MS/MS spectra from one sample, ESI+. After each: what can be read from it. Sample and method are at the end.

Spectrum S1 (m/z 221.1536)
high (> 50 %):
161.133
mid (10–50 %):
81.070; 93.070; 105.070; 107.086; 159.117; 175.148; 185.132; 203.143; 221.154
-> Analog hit: Walleminone | C=C1CC(O)C(O)C(C)C(=O)CC2C1CC2(C)C | [M+H-H2O]+ | delta -14.0157 | -CH2. Ion formula C14H21O2+. The scaffold is a hypothesis. Retention 5.0 min.
Annotated peaks: 221.154 = C14H21O2+ precursor; 203.143 = C14H19O+ loss of H2O; 185.132 = C14H17+ loss of 2 H2O; 175.148 = C13H19+ loss of CH2O2; 161.133 = C12H17+ loss of C2H4O2; 159.117 = C12H15+ loss of C2H6O2; 107.086 = C8H11+ loss of C6H10O2; 105.070 = C8H9+ loss of C6H12O2; 93.070 = C7H9+ loss of C7H12O2; 81.070 = C6H9+ loss of C8H12O2

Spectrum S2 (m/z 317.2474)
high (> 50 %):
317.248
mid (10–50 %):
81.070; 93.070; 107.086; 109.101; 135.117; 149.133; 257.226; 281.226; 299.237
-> Ion formula C21H33O2+; adduct and structure open. Class: Steroids and steroid derivatives. Estimated probability 1.00. Retention 4.9 min.
Annotated peaks: 317.248 = C21H33O2+ precursor; 299.237 = C21H31O+ loss of H2O; 281.226 = C21H29+ loss of 2 H2O; 257.226 = C19H29+ loss of C2H4O2; 149.133 = C11H17+ loss of C10H16O2; 135.117 = C10H15+ loss of C11H18O2; 109.101 = C8H13+; 107.086 = C8H11+; 93.070 = C7H9+; 81.070 = C6H9+

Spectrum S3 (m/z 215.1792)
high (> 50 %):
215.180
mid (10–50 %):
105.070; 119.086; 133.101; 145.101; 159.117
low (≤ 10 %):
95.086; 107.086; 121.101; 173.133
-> Ion formula C16H23+; adduct and structure open. Possibly formed in the source. Estimated probability 1.00. Retention 5.1 min.
Annotated peaks: 215.180 = C16H23+ precursor; 173.133 = C13H17+ loss of C3H6; 159.117 = C12H15+ loss of C4H8; 145.101 = C11H13+ loss of C5H10; 133.101 = C10H13+ loss of C6H10; 121.101 = C9H13+ loss of C7H10; 119.086 = C9H11+ loss of C7H12; 107.086 = C8H11+ loss of C8H12; 105.070 = C8H9+ loss of C8H14; 95.086 = C7H11+ loss of C9H12

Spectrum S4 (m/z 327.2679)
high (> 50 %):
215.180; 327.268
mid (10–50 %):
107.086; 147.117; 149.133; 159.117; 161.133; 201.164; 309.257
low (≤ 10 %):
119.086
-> Ion formula C23H35O+; adduct and structure open. Class: Steroids and steroid derivatives. Estimated probability 1.00. Retention 5.1 min.
Annotated peaks: 327.268 = C23H35O+ precursor; 309.257 = C23H33+ loss of H2O; 215.180 = C16H23+ loss of C7H12O; 201.164 = C15H21+ loss of C8H14O; 161.133 = C12H17+ loss of C11H18O; 159.117 = C12H15+ loss of C11H20O; 149.133 = C11H17+ loss of C12H18O; 147.117 = C11H15+ loss of C12H20O; 119.086 = C9H11+; 107.086 = C8H11+
Chance of each structure for C23H34O [M+H]+: C=C1C=CCC23CCC4C(CCC5CC(O)CCC54C)C2CCC13, p=0.07; C#CC(C)C1CCC2C3CC=C4CC(O)CCC4(C)C3CCC12C, p=0.06; CC1CC(O)CC2CCC3=C4CCC5CCCCC5C4=CCC3C12, p=0.03; other, p=0.84

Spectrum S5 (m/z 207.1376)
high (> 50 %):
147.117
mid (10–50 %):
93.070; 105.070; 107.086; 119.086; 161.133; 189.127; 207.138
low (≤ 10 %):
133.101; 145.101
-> Ion formula C13H19O2+; adduct and structure open. Estimated probability 1.00. Retention 5.1 min.
Annotated peaks: 207.138 = C13H19O2+ precursor; 189.127 = C13H17O+ loss of H2O; 161.133 = C12H17+ loss of CH2O2; 147.117 = C11H15+ loss of C2H4O2; 145.101 = C11H13+ loss of C2H6O2; 133.101 = C10H13+ loss of C3H6O2; 119.086 = C9H11+ loss of C4H8O2; 107.086 = C8H11+ loss of C5H8O2; 105.070 = C8H9+ loss of C5H10O2; 93.070 = C7H9+ loss of C6H10O2

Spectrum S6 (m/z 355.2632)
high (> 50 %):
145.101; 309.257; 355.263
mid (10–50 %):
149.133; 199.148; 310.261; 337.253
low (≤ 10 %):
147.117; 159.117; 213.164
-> Ion formula C24H35O2+; adduct and structure open. Class: Steroids and steroid derivatives. Estimated probability 1.00. Retention 5.4 min.
Annotated peaks: 355.263 = C24H35O2+ precursor; 337.253 = C24H33O+ loss of H2O; 309.257 = C23H33+ loss of CH2O2; 213.164 = C16H21+ loss of C8H14O2; 199.148 = C15H19+ loss of C9H16O2; 159.117 = C12H15+ loss of C12H20O2; 149.133 = C11H17+; 147.117 = C11H15+; 145.101 = C11H13+

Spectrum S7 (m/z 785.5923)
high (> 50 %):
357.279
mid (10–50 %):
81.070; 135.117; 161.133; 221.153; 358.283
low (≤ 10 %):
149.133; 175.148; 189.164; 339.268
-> Ion formula C48H81O8+; adduct and structure open. Class: Steroids and steroid derivatives. Estimated probability 1.00. Retention 5.1 min.
Annotated peaks: 357.279 = C24H37O2+; 339.268 = C24H35O+; 221.153 = C14H21O2+; 189.164 = C14H21+; 175.148 = C13H19+; 161.133 = C12H17+; 149.133 = C11H17+; 135.117 = C10H15+; 81.070 = C6H9+
Chance of each structure for C24H40O4 [2M+H]+: Hyodeoxycholic acid, CC(CCC(=O)O)C1CCC2C3CC(O)C4CC(O)CCC4(C)C3CCC12C, p=0.30; ChenoDeoxyCholic acid, CC(CCC(=O)O)C1CCC2C3C(O)CC4CC(O)CCC4(C)C3CCC12C, p=0.12; CC(CCC(=O)O)C1CCC2C3CCC4CC(O)CCC4(C)C3C(O)CC12C, p=0.04; other, p=0.54

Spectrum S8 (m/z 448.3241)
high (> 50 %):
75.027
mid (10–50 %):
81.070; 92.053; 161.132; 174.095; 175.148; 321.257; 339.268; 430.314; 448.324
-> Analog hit: Met-HDCA | CSCCC(NC(=O)CCC(C)C1CCC2C3CC(O)C4CC(O)CCC4(C)C3CCC12C)C(=O)O | [M+H-H2O]+ | delta -58.0055 | -C2H2O2. That gives C27H46NO2S+. The scaffold is a hypothesis. Retention 5.3 min.
Annotated peaks: 448.324 = C27H46NO2S+ precursor; 430.314 = C27H44NOS+ loss of H2O; 339.268 = C24H35O+ loss of C3H11NOS; 321.257 = C24H33+ loss of C3H13NO2S; 175.148 = C13H19+; 174.095 = C8H16NOS+; 161.132 = C12H17+; 92.053 = C3H10NS+; 81.070 = C6H9+; 75.027 = C3H7S+

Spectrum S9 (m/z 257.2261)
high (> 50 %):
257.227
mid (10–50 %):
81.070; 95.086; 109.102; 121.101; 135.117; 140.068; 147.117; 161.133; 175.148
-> Ion formula C19H29+; adduct and structure open. Estimated probability 1.00. Retention 5.1 min.
Annotated peaks: 257.227 = C19H29+ precursor; 175.148 = C13H19+ loss of C6H10; 161.133 = C12H17+ loss of C7H12; 147.117 = C11H15+ loss of C8H14; 135.117 = C10H15+ loss of C9H14; 121.101 = C9H13+ loss of C10H16; 109.102 = C8H13+ loss of C11H16; 95.086 = C7H11+ loss of C12H18; 81.070 = C6H9+ loss of C13H20
Chance of each structure: Androstane-3,17-diol, CC12CCC3C(CCC4CC(O)CCC43C)C1CCC2O as [M+H-2H2O]+, p=0.08; CC12CCCC1C1CC=C3CC(O)CCC3(C)C1CC2 as [M+H-H2O]+, p=0.08; CC12CCCC=C1CCC1C2CCC2(C)C(O)CCC12 as [M+H-H2O]+, p=0.08; other, p=0.76

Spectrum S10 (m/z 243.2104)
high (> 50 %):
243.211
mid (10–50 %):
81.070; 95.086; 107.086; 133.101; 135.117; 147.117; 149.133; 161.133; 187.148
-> Ion formula C18H27+; adduct and structure open. Estimated probability 1.00. Retention 5.1 min.
Annotated peaks: 243.211 = C18H27+ precursor; 187.148 = C14H19+ loss of C4H8; 161.133 = C12H17+ loss of C6H10; 149.133 = C11H17+ loss of C7H10; 147.117 = C11H15+ loss of C7H12; 135.117 = C10H15+ loss of C8H12; 133.101 = C10H13+ loss of C8H14; 107.086 = C8H11+ loss of C10H16; 95.086 = C7H11+ loss of C11H16; 81.070 = C6H9+ loss of C12H18

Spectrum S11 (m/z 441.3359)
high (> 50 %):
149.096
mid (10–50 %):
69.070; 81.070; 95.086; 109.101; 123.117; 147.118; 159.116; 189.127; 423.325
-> Ion formula C29H45O3+; adduct and structure open. Estimated probability 1.00. Retention 5.4 min.
Annotated peaks: 423.325 = C29H43O2+ loss of H2O; 159.116 = C12H15+; 149.096 = C10H13O+; 147.118 = C11H15+; 123.117 = C9H15+; 109.101 = C8H13+; 95.086 = C7H11+; 81.070 = C6H9+; 69.070 = C5H9+

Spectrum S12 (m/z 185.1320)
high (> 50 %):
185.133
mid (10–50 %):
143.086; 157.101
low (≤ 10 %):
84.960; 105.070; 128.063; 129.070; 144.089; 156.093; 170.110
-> Ion formula C14H17+; adduct and structure open. Estimated probability 1.00. Retention 5.1 min.
Annotated peaks: 185.133 = C14H17+ precursor; 170.110 = C13H14+•; 157.101 = C12H13+ loss of C2H4; 143.086 = C11H11+ loss of C3H6; 129.070 = C10H9+ loss of C4H8; 105.070 = C8H9+ loss of C6H8

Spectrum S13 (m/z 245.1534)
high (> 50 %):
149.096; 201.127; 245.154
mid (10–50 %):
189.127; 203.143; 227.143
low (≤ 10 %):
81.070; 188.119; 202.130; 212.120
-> Ion formula C16H21O2+; adduct and structure open. Estimated probability 1.00. Retention 5.0 min.
Annotated peaks: 245.154 = C16H21O2+ precursor; 227.143 = C16H19O+ loss of H2O; 203.143 = C14H19O+ loss of C2H2O; 201.127 = C14H17O+ loss of C2H4O; 189.127 = C13H17O+ loss of C3H4O; 149.096 = C10H13O+ loss of C6H8O; 81.070 = C6H9+ loss of C10H12O2

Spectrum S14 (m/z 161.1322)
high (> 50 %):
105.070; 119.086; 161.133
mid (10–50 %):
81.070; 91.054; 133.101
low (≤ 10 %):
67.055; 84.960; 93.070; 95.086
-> Ion formula C12H17+; adduct and structure open. Estimated probability 0.99. Retention 5.0 min.
Annotated peaks: 161.133 = C12H17+ precursor; 133.101 = C10H13+ loss of C2H4; 119.086 = C9H11+ loss of C3H6; 105.070 = C8H9+ loss of C4H8; 95.086 = C7H11+ loss of C5H6; 93.070 = C7H9+ loss of C5H8; 91.054 = C7H7+ loss of C5H10; 81.070 = C6H9+ loss of C6H8; 67.055 = C5H7+ loss of C7H10

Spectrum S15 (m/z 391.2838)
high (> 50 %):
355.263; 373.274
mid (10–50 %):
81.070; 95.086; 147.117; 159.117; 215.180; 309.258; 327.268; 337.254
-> Ion formula C24H39O4+; adduct and structure open. Estimated probability 1.00. Retention 5.2 min.
Annotated peaks: 373.274 = C24H37O3+ loss of H2O; 355.263 = C24H35O2+ loss of 2 H2O; 337.254 = C24H33O+ loss of 3 H2O; 327.268 = C23H35O+ loss of CH2O2 + H2O; 309.258 = C23H33+ loss of CH6O4; 215.180 = C16H23+ loss of C8H16O4; 159.117 = C12H15+; 147.117 = C11H15+; 95.086 = C7H11+; 81.070 = C6H9+

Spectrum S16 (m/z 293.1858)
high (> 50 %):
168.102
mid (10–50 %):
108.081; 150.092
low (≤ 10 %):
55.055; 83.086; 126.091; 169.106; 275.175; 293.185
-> Ion formula C16H25N2O3+; adduct and structure open. Estimated probability 0.98. Retention 4.9 min.
Annotated peaks: 293.185 = C16H25N2O3+ precursor; 168.102 = C9H14NO2+ loss of C7H11NO; 150.092 = C9H12NO+ loss of C7H13NO2; 126.091 = C7H12NO+ loss of C9H13NO2; 108.081 = C7H10N+ loss of C9H15NO3; 83.086 = C6H11+

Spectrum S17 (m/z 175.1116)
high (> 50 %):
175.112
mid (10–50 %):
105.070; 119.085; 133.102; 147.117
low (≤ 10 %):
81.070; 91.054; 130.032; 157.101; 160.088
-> Ion formula C12H15O+; adduct and structure open. Estimated probability 1.00. Retention 5.4 min.
Annotated peaks: 175.112 = C12H15O+ precursor; 160.088 = C11H12O+•; 157.101 = C12H13+ loss of H2O; 147.117 = C11H15+ loss of CO; 133.102 = C10H13+ loss of C2H2O; 119.085 = C9H11+ loss of C3H4O; 105.070 = C8H9+ loss of C4H6O; 91.054 = C7H7+ loss of C5H8O; 81.070 = C6H9+ loss of C6H6O

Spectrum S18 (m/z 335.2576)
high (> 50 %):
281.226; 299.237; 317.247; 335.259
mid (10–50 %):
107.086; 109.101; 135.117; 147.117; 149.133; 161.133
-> C21H34O3, [M+H]+: 11-Keto-pregnanediol or an isomer (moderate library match). CC(O)C1CCC2C3CCC4CC(O)CCC4(C)C3C(=O)CC12C. Belongs to Lipids and lipid-like molecules / Steroids and steroid derivatives. Retention 4.9 min.
Annotated peaks: 335.259 = C21H35O3+ precursor; 317.247 = C21H33O2+ loss of H2O; 299.237 = C21H31O+ loss of 2 H2O; 281.226 = C21H29+ loss of 3 H2O; 161.133 = C12H17+ loss of C9H18O3; 149.133 = C11H17+ loss of C10H18O3; 147.117 = C11H15+ loss of C10H20O3; 135.117 = C10H15+; 109.101 = C8H13+; 107.086 = C8H11+

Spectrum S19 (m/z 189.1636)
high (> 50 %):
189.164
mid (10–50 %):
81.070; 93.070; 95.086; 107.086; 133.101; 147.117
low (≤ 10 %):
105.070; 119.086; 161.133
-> Ion formula C14H21+; adduct and structure open. Estimated probability 1.00. Retention 5.1 min.
Annotated peaks: 189.164 = C14H21+ precursor; 161.133 = C12H17+ loss of C2H4; 147.117 = C11H15+ loss of C3H6; 133.101 = C10H13+ loss of C4H8; 119.086 = C9H11+ loss of C5H10; 107.086 = C8H11+ loss of C6H10; 105.070 = C8H9+ loss of C6H12; 95.086 = C7H11+ loss of C7H10; 93.070 = C7H9+ loss of C7H12; 81.070 = C6H9+ loss of C8H12

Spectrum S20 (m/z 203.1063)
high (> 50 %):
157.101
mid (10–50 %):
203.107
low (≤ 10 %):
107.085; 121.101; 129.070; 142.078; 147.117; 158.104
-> Ion formula C13H15O2+; adduct and structure open. Estimated probability 0.99. Retention 5.2 min.
Annotated peaks: 203.107 = C13H15O2+ precursor; 157.101 = C12H13+ loss of CH2O2; 147.117 = C11H15+ loss of C2O2; 129.070 = C10H9+ loss of C3H6O2; 107.085 = C8H11+ loss of C5H4O2

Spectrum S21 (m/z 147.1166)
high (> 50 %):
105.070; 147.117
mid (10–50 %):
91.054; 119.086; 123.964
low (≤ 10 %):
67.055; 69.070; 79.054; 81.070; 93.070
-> Ion formula C11H15+; adduct and structure open. Estimated probability 1.00. Retention 5.1 min.
Annotated peaks: 147.117 = C11H15+ precursor; 119.086 = C9H11+ loss of C2H4; 105.070 = C8H9+ loss of C3H6; 93.070 = C7H9+ loss of C4H6; 91.054 = C7H7+ loss of C4H8; 81.070 = C6H9+ loss of C5H6; 79.054 = C6H7+ loss of C5H8; 69.070 = C5H9+ loss of C6H6; 67.055 = C5H7+ loss of C6H8

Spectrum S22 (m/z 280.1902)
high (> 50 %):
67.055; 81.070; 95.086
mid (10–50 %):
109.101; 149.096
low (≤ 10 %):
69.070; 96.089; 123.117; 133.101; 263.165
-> Ion formula probably C16H26NO3+. Estimated probability 0.82. Retention 5.0 min.
Annotated peaks: 263.165 = C16H23O3+ loss of NH3; 149.096 = C10H13O+ loss of C6H13NO2; 133.101 = C10H13+ loss of C6H13NO3; 123.117 = C9H15+ loss of C7H11NO3; 109.101 = C8H13+ loss of C8H13NO3; 95.086 = C7H11+ loss of C9H15NO3; 81.070 = C6H9+ loss of C10H17NO3; 69.070 = C5H9+; 67.055 = C5H7+

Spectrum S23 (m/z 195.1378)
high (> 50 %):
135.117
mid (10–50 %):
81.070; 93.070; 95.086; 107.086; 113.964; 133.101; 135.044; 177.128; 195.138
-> Ion formula C12H19O2+; adduct and structure open. Class: Lactones. Estimated probability 1.00. Retention 5.1 min.
Annotated peaks: 195.138 = C12H19O2+ precursor; 177.128 = C12H17O+ loss of H2O; 135.117 = C10H15+ loss of C2H4O2; 133.101 = C10H13+ loss of C2H6O2; 107.086 = C8H11+ loss of C4H8O2; 95.086 = C7H11+ loss of C5H8O2; 93.070 = C7H9+ loss of C5H10O2; 81.070 = C6H9+ loss of C6H10O2

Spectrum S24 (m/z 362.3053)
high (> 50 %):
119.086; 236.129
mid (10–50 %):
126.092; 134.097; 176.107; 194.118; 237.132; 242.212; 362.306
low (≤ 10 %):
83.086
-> Ion formula C23H40NO2+; adduct and structure open. Estimated probability 0.98. Retention 4.9 min.
Annotated peaks: 362.306 = C23H40NO2+ precursor; 242.212 = C14H28NO2+ loss of C9H12; 194.118 = C11H16NO2+ loss of C12H24; 176.107 = C11H14NO+ loss of C12H26O; 134.097 = C9H12N+; 126.092 = C7H12NO+; 119.086 = C9H11+; 83.086 = C6H11+

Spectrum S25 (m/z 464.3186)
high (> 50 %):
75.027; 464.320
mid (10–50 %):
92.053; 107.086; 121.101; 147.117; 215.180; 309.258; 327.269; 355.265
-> Likely formula C27H45NO3S ([M+H]+, ion C27H46NO3S+). Estimated probability 0.72. Retention 5.4 min.
Annotated peaks: 464.320 = C27H46NO3S+ precursor; 355.265 = C21H39O2S+ loss of C6H7NO; 327.269 = C23H35O+ loss of C4H11NO2S; 309.258 = C23H33+ loss of C4H13NO3S; 215.180 = C16H23+; 147.117 = C11H15+; 121.101 = C9H13+; 107.086 = C8H11+; 92.053 = C3H10NS+; 75.027 = C3H7S+
Chance of each structure for C27H45NO3S [M+H]+: CSCCNC(=O)CCC(C)C1CCC2C3CCC4CC(O)CCC4(C)C3CC(=O)C12C (in silico), p=0.12; other, p=0.88

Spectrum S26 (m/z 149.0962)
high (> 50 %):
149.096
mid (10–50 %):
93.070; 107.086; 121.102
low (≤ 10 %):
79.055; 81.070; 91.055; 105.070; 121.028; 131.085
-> Ion formula C10H13O+; adduct and structure open. Estimated probability 1.00. Retention 4.8 min.
Annotated peaks: 149.096 = C10H13O+ precursor; 131.085 = C10H11+ loss of H2O; 121.102 = C9H13+ loss of CO; 107.086 = C8H11+ loss of C2H2O; 105.070 = C8H9+ loss of C2H4O; 93.070 = C7H9+ loss of C3H4O; 91.055 = C7H7+ loss of C3H6O; 81.070 = C6H9+ loss of C4H4O; 79.055 = C6H7+ loss of C4H6O

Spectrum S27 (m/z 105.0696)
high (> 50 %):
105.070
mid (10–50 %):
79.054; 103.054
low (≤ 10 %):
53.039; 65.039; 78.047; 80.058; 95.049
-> Ion formula C8H9+; adduct and structure open. Estimated probability 1.00. Retention 5.1 min.
Annotated peaks: 105.070 = C8H9+ precursor; 79.054 = C6H7+ loss of C2H2; 65.039 = C5H5+ loss of C3H4; 53.039 = C4H5+ loss of C4H4

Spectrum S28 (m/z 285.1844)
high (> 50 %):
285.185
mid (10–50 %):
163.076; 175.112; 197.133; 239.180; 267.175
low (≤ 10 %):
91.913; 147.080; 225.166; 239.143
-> Ion formula C19H25O2+; adduct and structure open. Estimated probability 1.00. Retention 4.9 min.
Annotated peaks: 285.185 = C19H25O2+ precursor; 267.175 = C19H23O+ loss of H2O; 239.180 = C18H23+ loss of CH2O2; 239.143 = C17H19O+ loss of C2H6O; 197.133 = C15H17+ loss of C4H8O2; 175.112 = C12H15O+ loss of C7H10O; 163.076 = C10H11O2+ loss of C9H14; 147.080 = C10H11O+ loss of C9H14O

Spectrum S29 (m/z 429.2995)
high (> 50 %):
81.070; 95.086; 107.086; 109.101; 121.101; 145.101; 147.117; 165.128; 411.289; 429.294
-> Ion formula C27H41O4+; adduct and structure open. Estimated probability 1.00. Retention 4.9 min.
Annotated peaks: 411.289 = C27H39O3+ loss of H2O; 165.128 = C11H17O+; 147.117 = C11H15+; 145.101 = C11H13+; 121.101 = C9H13+; 109.101 = C8H13+; 107.086 = C8H11+; 95.086 = C7H11+; 81.070 = C6H9+

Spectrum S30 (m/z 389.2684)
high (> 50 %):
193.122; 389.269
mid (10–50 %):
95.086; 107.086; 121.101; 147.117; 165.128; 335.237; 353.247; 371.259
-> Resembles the [M+H-2H2O]+ spectrum of Muricholic acid (CC(CCC(=O)O)C1CCC2C3C(O)C(O)C4CC(O)CCC4(C)C3CCC12C, m/z 373.2737); the precursor differs by +O. That gives C24H37O4+. The link is tentative. Retention 5.0 min.
Annotated peaks: 389.269 = C24H37O4+ precursor; 371.259 = C24H35O3+ loss of H2O; 353.247 = C24H33O2+ loss of 2 H2O; 335.237 = C24H31O+ loss of 3 H2O; 193.122 = C12H17O2+ loss of C12H20O2; 165.128 = C11H17O+; 147.117 = C11H15+; 121.101 = C9H13+; 107.086 = C8H11+; 95.086 = C7H11+

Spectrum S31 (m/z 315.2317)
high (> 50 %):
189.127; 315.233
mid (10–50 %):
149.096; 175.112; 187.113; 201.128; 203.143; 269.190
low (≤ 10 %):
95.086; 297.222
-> Ion formula C21H31O2+; adduct and structure open. Estimated probability 0.98. Retention 5.3 min.
Annotated peaks: 315.233 = C21H31O2+ precursor; 297.222 = C21H29O+ loss of H2O; 269.190 = C19H25O+ loss of C2H6O; 203.143 = C14H19O+ loss of C7H12O; 201.128 = C14H17O+ loss of C7H14O; 189.127 = C13H17O+ loss of C8H14O; 187.113 = C13H15O+ loss of C8H16O; 175.112 = C12H15O+ loss of C9H16O; 149.096 = C10H13O+ loss of C11H18O; 95.086 = C7H11+

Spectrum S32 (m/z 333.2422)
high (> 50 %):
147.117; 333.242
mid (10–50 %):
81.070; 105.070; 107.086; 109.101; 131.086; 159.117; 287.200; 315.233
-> Likely formula C21H32O3 ([M+H]+, ion C21H33O3+). Estimated probability 0.83. Retention 5.3 min.
Annotated peaks: 333.242 = C21H33O3+ precursor; 315.233 = C21H31O2+ loss of H2O; 287.200 = C19H27O2+ loss of C2H6O; 159.117 = C12H15+ loss of C9H18O3; 147.117 = C11H15+ loss of C10H18O3; 131.086 = C10H11+; 109.101 = C8H13+; 107.086 = C8H11+; 105.070 = C8H9+; 81.070 = C6H9+
Chance of each structure for C21H32O3 [M+H]+: Alfaxalone, CC(=O)C1CCC2C3CCC4CC(O)CCC4(C)C3C(=O)CC12C, p=0.30; CC(=O)C1=CCC2C3CCC4CC(O)C(O)CC4(C)C3CCC12C, p=0.13; 21-Hydroxypregnenolone, CC12CCC(O)CC1=CCC1C2CCC2(C)C(C(=O)CO)CCC12, p=0.12; CC(=O)C1CCC2C3CC(O)=C4CC(O)CCC4(C)C3CCC12C, p=0.08; other, p=0.37

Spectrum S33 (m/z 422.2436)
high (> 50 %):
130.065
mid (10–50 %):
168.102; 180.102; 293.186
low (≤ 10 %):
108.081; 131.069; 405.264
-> Likely formula C25H31N3O3 ([M+H]+, ion C25H32N3O3+). Estimated probability 0.90. Retention 4.9 min.
Annotated peaks: 293.186 = C16H25N2O3+ loss of C9H7N; 180.102 = C10H14NO2+; 168.102 = C9H14NO2+; 130.065 = C9H8N+

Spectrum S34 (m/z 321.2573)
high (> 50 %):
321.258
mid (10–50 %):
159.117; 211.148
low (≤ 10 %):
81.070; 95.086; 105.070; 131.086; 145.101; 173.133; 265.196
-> Ion formula C24H33+; adduct and structure open. This ion alone may not settle the call. Estimated probability 0.96. Retention 5.1 min.
Annotated peaks: 321.258 = C24H33+ precursor; 265.196 = C20H25+ loss of C4H8; 211.148 = C16H19+ loss of C8H14; 173.133 = C13H17+ loss of C11H16; 159.117 = C12H15+ loss of C12H18; 145.101 = C11H13+ loss of C13H20; 131.086 = C10H11+ loss of C14H22; 105.070 = C8H9+; 95.086 = C7H11+; 81.070 = C6H9+

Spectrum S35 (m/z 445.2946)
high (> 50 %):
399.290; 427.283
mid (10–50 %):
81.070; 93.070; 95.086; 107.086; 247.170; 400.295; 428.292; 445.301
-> Ion formula C27H41O5+; adduct and structure open. Estimated probability 0.99. Retention 4.9 min.
Annotated peaks: 428.292 = C27H40O4+•; 427.283 = C27H39O4+ loss of H2O; 399.290 = C26H39O3+ loss of CH2O2; 247.170 = C16H23O2+ loss of C11H18O3; 107.086 = C8H11+; 95.086 = C7H11+; 93.070 = C7H9+; 81.070 = C6H9+

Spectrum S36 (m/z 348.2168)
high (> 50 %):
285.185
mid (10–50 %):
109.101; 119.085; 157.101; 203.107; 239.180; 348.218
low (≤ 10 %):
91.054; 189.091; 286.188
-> Likely formula C20H26O4 ([M+NH4]+, ion C20H30NO4+). Class: Prenol lipids. Estimated probability 0.98. Retention 5.2 min.
Annotated peaks: 348.218 = C20H30NO4+ precursor; 285.185 = C19H25O2+ loss of CH5NO2; 239.180 = C18H23+ loss of C2H7NO4; 203.107 = C13H15O2+ loss of C7H15NO2; 189.091 = C12H13O2+ loss of C8H17NO2; 157.101 = C12H13+ loss of C8H17NO4; 119.085 = C9H11+; 109.101 = C8H13+; 91.054 = C7H7+
Chance of each structure for C20H26O4 [M+NH4]+: CC(C(=O)O)c1ccc2c(c1)CCC1C(C)(C(=O)O)CCCC21C, p=0.36; other, p=0.64

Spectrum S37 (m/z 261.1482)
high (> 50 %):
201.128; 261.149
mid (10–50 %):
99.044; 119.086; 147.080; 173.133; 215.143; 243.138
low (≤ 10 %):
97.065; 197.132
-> Ion formula C16H21O3+; adduct and structure open. Estimated probability 1.00. Retention 5.4 min.
Annotated peaks: 261.149 = C16H21O3+ precursor; 243.138 = C16H19O2+ loss of H2O; 215.143 = C15H19O+ loss of CH2O2; 201.128 = C14H17O+ loss of C2H4O2; 173.133 = C13H17+ loss of C3H4O3; 147.080 = C10H11O+ loss of C6H10O2; 119.086 = C9H11+ loss of C7H10O3; 99.044 = C5H7O2+ loss of C11H14O; 97.065 = C6H9O+ loss of C10H12O2

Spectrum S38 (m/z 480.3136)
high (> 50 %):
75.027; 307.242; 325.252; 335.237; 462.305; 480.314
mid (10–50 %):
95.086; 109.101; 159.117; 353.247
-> Likely formula C27H45NO4S ([M+H]+, ion C27H46NO4S+). Class: Steroids and steroid derivatives. Estimated probability 0.95. Retention 4.9 min.
Annotated peaks: 480.314 = C27H46NO4S+ precursor; 462.305 = C27H44NO3S+ loss of H2O; 353.247 = C24H33O2+ loss of C3H13NO2S; 335.237 = C24H31O+ loss of C3H15NO3S; 325.252 = C23H33O+ loss of C4H13NO3S; 159.117 = C12H15+; 109.101 = C8H13+; 95.086 = C7H11+; 75.027 = C3H7S+
Chance of each structure for C27H45NO4S [M+H]+: CSCCNC(=O)C=CC(C)C1CCC2C3C(O)C(O)C4CC(O)CCC4(C)C3CCC12C (in silico), p=0.11; CSCCNC(=O)CC=C(C)C1CCC2C3C(O)CC4CC(O)CCC4(C)C3CC(O)C12C (in silico), p=0.04; other, p=0.85

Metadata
Source: Rattus norvegicus
Mass spectrometer: Q Exactive
Preparation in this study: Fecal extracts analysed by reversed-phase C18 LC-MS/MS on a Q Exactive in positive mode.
Treatment: prebiotic diet
Setting: chronic disruption of rhythms
Material: feces
Data set: ONR Primary - Rat - fecal
